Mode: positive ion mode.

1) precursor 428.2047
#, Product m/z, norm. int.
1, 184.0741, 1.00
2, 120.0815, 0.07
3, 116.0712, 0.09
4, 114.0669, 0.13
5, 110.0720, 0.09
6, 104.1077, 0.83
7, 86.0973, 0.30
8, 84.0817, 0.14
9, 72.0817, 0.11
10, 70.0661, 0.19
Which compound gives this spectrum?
[M+H]+ of LPC 9:1;O2, C17H34NO9P. Elutes at 10.7 min.
Peaks: 184.0741 C5H15NO4P+; 120.0815 C8H10N+; 116.0712 C5H10NO2+; 104.1077 C5H14NO+; 86.0973 C5H12N+; 84.0817 C5H10N+; 72.0817 C4H10N+; 70.0661 C4H8N+

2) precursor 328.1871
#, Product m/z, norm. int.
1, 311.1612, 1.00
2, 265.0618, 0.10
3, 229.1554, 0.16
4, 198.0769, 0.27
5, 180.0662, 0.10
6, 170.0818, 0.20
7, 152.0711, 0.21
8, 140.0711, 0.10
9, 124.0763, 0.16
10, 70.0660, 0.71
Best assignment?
Ion formula C15H26N3O5+; adduct and structure open. Elutes at 10.7 min.
Peaks: 311.1612 C15H23N2O5+; 229.1554 C11H21N2O3+; 198.0769 C9H12NO4+; 180.0662 C9H10NO3+; 170.0818 C8H12NO3+; 152.0711 C8H10NO2+; 140.0711 C7H10NO2+; 124.0763 C7H10NO+; 70.0660 C4H8N+

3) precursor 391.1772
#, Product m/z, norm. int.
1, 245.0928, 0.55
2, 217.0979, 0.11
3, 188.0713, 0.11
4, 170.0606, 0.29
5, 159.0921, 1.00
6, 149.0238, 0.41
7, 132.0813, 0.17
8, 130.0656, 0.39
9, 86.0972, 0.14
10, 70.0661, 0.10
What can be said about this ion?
[M+H]+, C22H22N4O3, [nH]1cc(CC(NC(=O)C(N)Cc2c[nH]c3ccccc23)C(=O)O)c2ccccc12, H-trp-trp-oh [level 2]. Class: Organic acids and derivatives / Carboxylic acids and derivatives. Elutes at 10.7 min.
Peaks: 245.0928 C13H13N2O3+; 217.0979 C12H13N2O2+; 188.0713 C11H10NO2+; 170.0606 C11H8NO+; 159.0921 C10H11N2+ tryptophan immonium; 149.0238 C8H5O3+; 132.0813 C9H10N+; 130.0656 C9H8N+ indolylmethyl (quinolinium); 86.0972 C5H12N+; 70.0661 C4H8N+

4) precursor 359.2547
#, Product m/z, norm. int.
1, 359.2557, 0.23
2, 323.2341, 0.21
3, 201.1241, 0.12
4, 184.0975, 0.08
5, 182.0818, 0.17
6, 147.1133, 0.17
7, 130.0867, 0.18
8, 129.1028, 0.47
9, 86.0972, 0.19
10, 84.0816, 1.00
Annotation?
Likely formula C18H34N2O5 ([M+H]+, ion C18H35N2O5+). Elutes at 10.7 min.
Candidates for C18H34N2O5 [M+H]+, with the chance of each: NCCCCC(NC(=O)CCCCCCCCCCC(=O)O)C(=O)O (in silico), p=0.13; other, p=0.87
Peaks: 359.2557 C18H35N2O5+ (precursor); 323.2341 C18H31N2O3+; 201.1241 C9H17N2O3+; 184.0975 C9H14NO3+; 182.0818 C9H12NO3+; 147.1133 C6H15N2O2+; 130.0867 C6H12NO2+; 129.1028 C6H13N2O+; 86.0972 C5H12N+; 84.0816 C5H10N+

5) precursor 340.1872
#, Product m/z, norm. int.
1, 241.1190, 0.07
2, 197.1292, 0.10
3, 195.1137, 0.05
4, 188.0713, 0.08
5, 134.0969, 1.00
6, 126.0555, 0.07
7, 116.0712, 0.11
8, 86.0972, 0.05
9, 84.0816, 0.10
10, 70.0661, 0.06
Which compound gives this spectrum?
Likely formula C16H25N3O5 ([M+H]+, ion C16H26N3O5+). Elutes at 10.7 min.
Peaks: 241.1190 C11H17N2O4+; 197.1292 C10H17N2O2+; 195.1137 C10H15N2O2+; 134.0969 C9H12N+; 126.0555 C6H8NO2+; 116.0712 C5H10NO2+; 86.0972 C5H12N+; 84.0816 C5H10N+; 70.0661 C4H8N+

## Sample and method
Organism or sample type: Mus musculus
MS platform: Q-Exactive
Study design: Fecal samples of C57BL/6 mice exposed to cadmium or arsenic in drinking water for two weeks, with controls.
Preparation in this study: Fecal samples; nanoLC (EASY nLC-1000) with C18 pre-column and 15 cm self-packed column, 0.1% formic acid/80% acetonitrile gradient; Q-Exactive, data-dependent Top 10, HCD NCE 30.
This injection: medium: drinking water; strain: C57BL/6; method: nanoLC Q-Exactive positive DDA; material: feces; time: 2 weeks exposure
Dataset: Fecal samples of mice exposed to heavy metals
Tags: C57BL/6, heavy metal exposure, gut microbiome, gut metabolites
